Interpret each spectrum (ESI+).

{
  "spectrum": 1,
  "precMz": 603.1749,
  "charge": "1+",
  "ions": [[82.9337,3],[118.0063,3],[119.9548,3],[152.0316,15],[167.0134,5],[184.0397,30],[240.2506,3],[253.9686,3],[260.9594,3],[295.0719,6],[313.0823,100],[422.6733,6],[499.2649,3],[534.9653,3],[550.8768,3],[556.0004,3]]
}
Ion formula C22H36N4NaO10S2+; adduct and structure open. Estimated probability 0.97. tR 192 s.

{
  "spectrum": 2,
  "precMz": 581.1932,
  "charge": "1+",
  "ions": [[58.0659,2],[84.0451,3],[116.0528,5,"C5H10NS+"],[130.0497,8,"C5H8NO3+"],[145.0316,64,"C6H9O2S+"],[162.0581,100,"C6H12NO2S+"],[170.0805,5,"C8H12NO3+"],[228.0684,4,"C10H14NO3S+"],[274.0739,7,"C11H16NO5S+"],[291.1003,88]]
}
Ion formula C22H37N4O10S2+; adduct and structure open. Estimated probability 0.95. tR 208 s.

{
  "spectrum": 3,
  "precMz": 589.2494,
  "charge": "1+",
  "ions": [[84.0448,4],[120.0808,37,"C8H10N+"],[130.0499,5,"C5H8NO3+"],[149.0602,3],[166.0860,100,"C9H12NO2+"],[186.0916,3],[232.0956,5],[278.1023,9,"C14H16NO5+"],[295.1283,80,"C14H19N2O5+"],[422.6562,4],[550.8141,3]]
}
Ion formula C28H37N4O10+; adduct and structure open. Class: Carboxylic acids and derivatives. Estimated probability 1.00. tR 219 s.

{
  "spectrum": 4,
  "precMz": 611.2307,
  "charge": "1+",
  "ions": [[82.9535,3],[92.9269,3],[116.9179,3],[124.8900,3],[127.9710,3],[152.0313,15,"C5H7NNaO3+"],[188.0679,30,"C9H11NNaO2+"],[287.0551,11],[293.0186,3],[299.0981,5],[317.1101,100],[335.1096,5],[356.0719,4,"C13H14N3O9+"],[410.2307,3]]
}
Ion formula C28H36N4NaO10+; adduct and structure open. Estimated probability 0.98. tR 220 s.

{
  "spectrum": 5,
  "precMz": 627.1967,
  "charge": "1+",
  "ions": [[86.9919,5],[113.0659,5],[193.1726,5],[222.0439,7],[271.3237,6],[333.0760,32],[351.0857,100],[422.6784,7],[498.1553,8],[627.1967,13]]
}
Unknown. tR 221 s.

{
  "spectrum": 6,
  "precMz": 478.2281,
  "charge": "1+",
  "ions": [[57.0343,5,"C3H5O+"],[71.0497,60,"C4H7O+"],[75.0447,6,"C3H7O2+"],[82.8853,5],[83.0496,6,"C5H7O+"],[85.0288,100,"C4H5O2+"],[86.9265,4],[108.0521,4],[111.0442,9,"C6H7O2+"],[112.1078,5],[118.0863,4],[127.0389,9,"C6H7O3+"],[129.0544,92,"C6H9O3+"],[135.0803,55,"C9H11O+"],[145.0495,9,"C6H9O4+"],[147.0650,45,"C6H11O4+"],[164.0915,12,"C6H14NO4+"],[271.3157,7]]
}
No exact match. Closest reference: Lusitanicoside, C=CCc1ccc(OC2OC(COC3OC(C)C(O)C(O)C3O)C(O)C(O)C2O)cc1 ([M+NH4]+ 460.2177), shifted by +18.0106 (+H2O). Ion formula C21H36NO11+. The link is tentative. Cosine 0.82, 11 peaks. tR 259 s.

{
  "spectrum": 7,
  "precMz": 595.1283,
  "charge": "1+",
  "ions": [[81.0340,5,"C5H5O+"],[97.0287,9,"C5H5O2+"],[105.0184,7,"C3H5O4+"],[109.0285,28,"C6H5O2+"],[127.0388,44,"C6H7O3+"],[137.0232,100,"C7H5O3+"],[179.0332,18,"C9H7O4+"],[259.0604,4],[287.0544,18,"C15H11O6+"],[305.0649,45,"C15H13O7+"],[353.0660,5,"C19H13O7+"],[395.0761,10,"C21H15O8+"],[413.0849,5,"C21H17O9+"],[457.6649,4],[458.9402,3],[577.1208,4,"C26H25O15+ loss of H2O"]]
}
C26H27O16+; most likely C26H26O16 as [M+H]+. No structure assigned. Estimated probability 0.84. tR 262 s.

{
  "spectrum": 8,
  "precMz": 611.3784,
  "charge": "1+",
  "ions": [[85.0289,12,"C4H5O2+"],[97.0289,4],[127.0385,7,"C6H7O3+"],[131.0703,5,"C6H11O3+"],[145.0495,6,"C6H9O4+"],[173.1328,4],[183.1012,4,"C10H15O3+"],[253.1947,18,"C19H25+"],[271.2052,100,"C19H27O+"],[287.0547,48,"C15H11O6+"],[289.2157,30,"C19H29O2+"],[413.3052,6,"C27H41O3+"],[422.6627,4],[422.7177,4],[431.3142,13,"C27H43O4+"],[449.3257,55,"C27H45O5+"],[452.4539,3],[460.3703,3]]
}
C33H55O10+; most likely C33H54O10 as [M+H]+. No structure assigned. Estimated probability 0.92. tR 278 s.

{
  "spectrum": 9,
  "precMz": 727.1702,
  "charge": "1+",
  "ions": [[69.0341,5,"C4H5O+"],[81.0339,3],[85.0288,33,"C4H5O2+"],[87.0080,6,"C3H3O3+"],[97.0288,5,"C5H5O2+"],[99.0445,2],[105.0185,12,"C3H5O4+"],[109.0287,9,"C6H5O2+"],[127.0390,26,"C6H7O3+"],[145.0492,14,"C6H9O4+"],[159.0290,8,"C6H7O5+"],[231.0495,7,"C9H11O7+"],[317.0650,100,"C16H13O7+"]]
}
Ion formula C31H35O20+; adduct and structure open. Estimated probability 1.00. tR 291 s.

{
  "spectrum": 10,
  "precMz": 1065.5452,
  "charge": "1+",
  "ions": [[85.0289,65,"C4H5O2+"],[91.0394,19,"C3H7O3+"],[97.0286,20,"C5H5O2+"],[109.0649,10,"C7H9O+"],[115.0756,14,"C6H11O2+"],[127.0389,31,"C6H7O3+"],[145.0493,67,"C6H9O4+"],[161.1321,9,"C12H17+"],[163.0599,53,"C6H11O5+"],[167.1065,9,"C10H15O2+"],[255.2102,75,"C19H27+"],[273.2208,100,"C19H29O+"],[325.1127,9],[399.3275,8,"C27H43O2+"],[417.3356,38,"C27H45O3+"],[435.2730,14],[579.3882,8],[903.4918,7]]
}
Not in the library, but it fragments like Shatavarin I (CC(CCC1(O)OC2CC3C4CCC5CC(OC6OC(CO)C(OC7OC(C)C(O)C(O)C7O)C(O)C6OC6OC(CO)C(O)C(O)C6O)CCC5(C)C4CCC3(C)C2C1C)COC1OC(CO)C(O)C(O)C1O) offset by -2.0157 = -H2. Formula C51H84O23, [M+H]+. Treat the relationship as a lead only. tR 294 s.

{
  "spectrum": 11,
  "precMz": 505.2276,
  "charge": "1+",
  "ions": [[69.0342,6,"C4H5O+"],[81.0340,23,"C5H5O+"],[85.0289,5,"C4H5O2+"],[93.0701,9,"C7H9+"],[95.0858,5,"C7H11+"],[97.0287,9,"C5H5O2+"],[99.0444,7,"C5H7O2+"],[107.0857,4,"C8H11+"],[109.0286,35,"C6H5O2+"],[111.0805,5,"C7H11O+"],[127.0390,26,"C6H7O3+"],[135.1167,100,"C10H15+"],[145.0496,6,"C6H9O4+"],[163.0603,3],[163.1113,12,"C11H15O+"],[181.0705,5,"C6H13O6+"],[181.1220,76,"C11H17O2+"],[325.1641,6,"C17H25O6+"]]
}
Ion formula C23H37O12+; adduct and structure open. Estimated probability 0.99. tR 304 s.

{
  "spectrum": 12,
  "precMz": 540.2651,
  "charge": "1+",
  "ions": [[52.9285,4],[61.0010,5],[81.0338,7,"C5H5O+"],[97.0287,6,"C5H5O2+"],[99.0441,7,"C5H7O2+"],[109.0284,17,"C6H5O2+"],[127.0391,25,"C6H7O3+"],[135.1169,63,"C10H15+"],[137.0976,6],[163.1118,8,"C11H15O+"],[181.1221,100,"C11H17O2+"],[325.1626,24],[413.4268,6]]
}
C23H42NO13+; most likely C23H38O13 as [M+NH4]+. No structure assigned. Estimated probability 0.98. tR 304 s.

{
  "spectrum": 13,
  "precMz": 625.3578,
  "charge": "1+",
  "ions": [[138.9691,2],[145.0495,4,"C6H9O4+"],[239.2766,2],[244.8970,2],[253.1951,25,"C19H25+"],[271.2054,100,"C19H27O+"],[283.2421,3],[289.2163,24,"C19H29O2+"],[372.4583,2],[385.0300,2],[409.2693,3],[427.2831,4,"C27H39O4+"],[433.2577,12,"C25H37O6+"],[445.2922,3],[463.3059,38,"C27H43O6+"]]
}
C33H53O11+; most likely C33H52O11 as [M+H]+. No structure assigned. Estimated probability 0.92. tR 317 s.

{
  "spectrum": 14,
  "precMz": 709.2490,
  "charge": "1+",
  "ions": [[137.0595,20,"C8H9O2+"],[147.0440,3],[161.0596,4,"C10H9O2+"],[175.0389,19,"C10H7O3+"],[175.0748,8,"C11H11O2+"],[187.0753,4,"C12H11O2+"],[207.0649,100,"C11H11O4+"],[251.1066,2],[279.1011,4,"C18H15O3+"],[291.1013,4,"C19H15O3+"],[311.1278,10,"C19H19O4+"],[323.1265,9,"C20H19O4+"],[351.1075,6,"C17H19O8+"]]
}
Ion formula C37H41O14+; adduct and structure open. Estimated probability 0.96. tR 319 s.

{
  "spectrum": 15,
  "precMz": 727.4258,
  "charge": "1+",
  "ions": [[73.0289,19,"C3H5O2+"],[97.0284,7,"C5H5O2+"],[109.0649,6,"C7H9O+"],[115.0392,17,"C5H7O3+"],[115.0754,6,"C6H11O2+"],[145.0495,8,"C6H9O4+"],[158.9235,4],[167.1062,22,"C10H15O2+"],[191.0717,5],[253.1946,18,"C19H25+"],[271.2050,100,"C19H27O+"],[289.2153,39,"C19H29O2+"],[301.2475,6],[368.8499,5],[422.7133,7],[433.3304,63,"C27H45O4+"],[654.8404,5],[665.0008,6]]
}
C38H63O13+; most likely C38H62O13 as [M+H]+. No structure assigned. Estimated probability 0.95. tR 326 s.
Possible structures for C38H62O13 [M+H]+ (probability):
- 0.09 CC1CCC2(OC1)OC1CC3C4CCC5CC(OC6OC(COC7OCC(O)C(O)C7O)C(O)C(O)C6O)C(O)CC5(C)C4CCC3(C)C1C2C
- 0.04 CC1CCC2(OC1)OC1CC3C4CC(OC5OC(COC6OCC(O)C(O)C6O)C(O)C(O)C5O)C5CC(O)CCC5(C)C4CCC3(C)C1C2C (in silico)
- 0.87 none of these

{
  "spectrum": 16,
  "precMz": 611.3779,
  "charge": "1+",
  "ions": [[85.0288,3,"C4H5O2+"],[85.0653,3],[91.0393,4],[113.0599,4,"C6H9O2+"],[131.0701,6,"C6H11O3+"],[147.1166,3,"C11H15+"],[229.1942,3,"C17H25+"],[253.1946,24,"C19H25+"],[271.2051,100,"C19H27O+"],[283.2412,7,"C21H31+"],[289.2156,33,"C19H29O2+"],[301.2528,4,"C21H33O+"],[395.2935,9],[413.3042,11,"C27H41O3+"],[431.3145,17,"C27H43O4+"],[433.2579,8],[449.3253,55,"C27H45O5+"],[611.3785,3,"C33H55O10+ precursor"]]
}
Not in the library, but it fragments like (1beta,3beta,9xi,11alpha,14xi)-1,3,11-Trihydroxyfurosta-5,20(22),25-trien-27-yl beta-D-glucopyranoside (C=C(CCC1=C(C)C2C(CC3C4CC=C5CC(O)CC(O)C5(C)C4C(O)CC32C)O1)COC1OC(CO)C(O)C(O)C1O) offset by +4.0313 = +H4. Likely C33H54O10, observed as [M+H]+. The scaffold is a hypothesis. tR 335 s.

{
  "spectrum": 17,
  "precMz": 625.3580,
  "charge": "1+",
  "ions": [[127.0389,6,"C6H7O3+"],[253.1947,32,"C19H25+"],[267.7379,4],[271.2049,100,"C19H27O+"],[283.2426,5,"C21H31+"],[289.2161,30,"C19H29O2+"],[334.6553,5],[334.6944,15],[349.6880,3],[422.8535,6],[427.2852,5,"C27H39O4+"],[433.2557,7],[463.3051,37,"C27H43O6+"],[551.0198,4],[618.3213,4]]
}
C33H53O11+; most likely C33H52O11 as [M+H]+. No structure assigned. Estimated probability 0.91. tR 348 s.

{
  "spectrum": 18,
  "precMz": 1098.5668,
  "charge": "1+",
  "ions": [[85.0288,33,"C4H5O2+"],[91.0393,7,"C3H7O3+"],[97.0288,10,"C5H5O2+"],[115.0753,2],[125.0961,4,"C8H13O+"],[127.0389,21,"C6H7O3+"],[145.0493,60,"C6H9O4+"],[163.0598,40,"C6H11O5+"],[253.1947,11,"C19H25+"],[271.2050,50,"C19H27O+"],[283.2421,4,"C21H31+"],[289.2156,31,"C19H29O2+"],[325.1123,21,"C12H21O10+"],[397.3096,8,"C27H41O2+"],[415.3198,9,"C27H43O3+"],[433.2601,10,"C25H37O6+"],[433.3303,100,"C27H45O4+"],[595.3831,45]]
}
C51H88NO24+; most likely C51H84O24 as [M+NH4]+. No structure assigned. Estimated probability 0.96. tR 405 s.

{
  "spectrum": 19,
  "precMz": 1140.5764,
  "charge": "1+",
  "ions": [[85.0288,15,"C4H5O2+"],[97.0287,5,"C5H5O2+"],[109.0286,13,"C6H5O2+"],[127.0389,25,"C6H7O3+"],[145.0493,12,"C6H9O4+"],[169.0493,13,"C8H9O4+"],[187.0598,32,"C8H11O5+"],[205.0704,100,"C8H13O6+"],[253.1946,7,"C19H25+"],[271.2051,31,"C19H27O+"],[283.2411,3],[289.2156,16,"C19H29O2+"],[367.1226,4],[397.3092,5,"C27H41O2+"],[415.3195,7,"C27H43O3+"],[433.2612,5],[433.3304,62,"C27H45O4+"],[595.3831,19]]
}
C53H90NO25+; most likely C53H86O25 as [M+NH4]+. No structure assigned. Estimated probability 0.96. tR 427 s.

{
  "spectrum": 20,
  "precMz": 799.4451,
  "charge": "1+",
  "ions": [[81.0704,5,"C6H9+"],[85.0289,12,"C4H5O2+"],[97.0286,5,"C5H5O2+"],[109.0285,14,"C6H5O2+"],[127.0389,26,"C6H7O3+"],[145.0494,8,"C6H9O4+"],[169.0493,5,"C8H9O4+"],[187.0599,29,"C8H11O5+"],[205.0704,35,"C8H13O6+"],[229.1952,5,"C17H25+"],[253.1948,29,"C19H25+"],[271.2053,100,"C19H27O+"],[283.2415,8,"C21H31+"],[289.2157,32,"C19H29O2+"],[397.3093,16,"C27H41O2+"],[415.3198,17,"C27H43O3+"],[433.3307,71,"C27H45O4+"],[475.2700,4,"C27H39O7+"]]
}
C41H67O15+; most likely C41H66O15 as [M+H]+. No structure assigned. Estimated probability 0.94. tR 427 s.

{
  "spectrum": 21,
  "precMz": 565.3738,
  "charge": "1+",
  "ions": [[54.9134,2],[73.0290,7,"C3H5O2+"],[88.9622,3],[115.0755,3],[125.0962,7,"C8H13O+"],[180.8029,3],[200.7831,3],[214.0632,3],[253.1949,22,"C19H25+"],[271.2054,100,"C19H27O+"],[283.2432,4],[289.2155,13,"C19H29O2+"],[308.1548,3],[334.6673,10],[403.2476,6,"C24H35O5+"],[433.3308,16,"C27H45O4+"],[467.3685,3]]
}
C32H53O8+; most likely C32H52O8 as [M+H]+. No structure assigned. Estimated probability 0.98. tR 432 s.
Possible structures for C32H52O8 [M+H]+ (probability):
- 0.05 CC1CCC2(OC1)OC1CC3C4CCC5CC(OC6OCC(O)C(O)C6O)C(O)CC5(C)C4CCC3(C)C1C2C
- 0.04 CC1CCC2(OC1)OC1CC3C4CCC5CC(O)CC(OC6OCC(O)C(O)C6O)C5(C)C4CCC3(C)C1C2C
- 0.03 CC1CCC2(OC1)OC1CC3C4CCC5CC(O)C(OC6OCC(O)C(O)C6O)CC5(C)C4CCC3(C)C1C2C
- 0.88 none of these

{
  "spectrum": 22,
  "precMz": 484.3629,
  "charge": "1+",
  "ions": [[60.0813,2],[82.9207,2],[104.1072,100,"C5H14NO+"],[148.0965,67,"C6H14NO3+"],[337.2716,2],[411.3307,2],[440.3733,10,"C26H50NO4+ loss of CO2"],[484.3615,30,"C27H50NO6+ precursor"]]
}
Ion formula C27H50NO6+; adduct and structure open. Another ion of the same compound would help confirm this. Estimated probability 0.93. tR 446 s.

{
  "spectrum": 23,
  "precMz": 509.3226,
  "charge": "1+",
  "ions": [[70.0293,98,"C3H4NO+"],[71.0860,5,"C5H11+"],[80.0110,4],[88.0397,15,"C3H6NO2+"],[97.0416,4],[116.0343,11,"C4H6NO3+"],[134.0446,19,"C4H8NO4+"],[140.0703,53,"C7H10NO2+"],[184.0609,5,"C8H10NO4+"],[252.8767,4],[358.2738,9,"C23H36NO2+"],[368.2204,5],[376.2838,49,"C23H38NO3+"],[394.2952,38,"C23H40NO4+"],[463.3161,11,"C26H43N2O5+ loss of CH2O2"],[464.3194,5],[491.3081,31],[509.3214,100,"C27H45N2O7+ precursor"]]
}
C27H45N2O7+; most likely C27H44N2O7 as [M+H]+. No structure assigned. Estimated probability 0.76. tR 510 s.

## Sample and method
Organism: Allium sativum
Instrument: Orbitrap Fusion
Setting: botanical garden, adult live plants
Material: flower
Dataset: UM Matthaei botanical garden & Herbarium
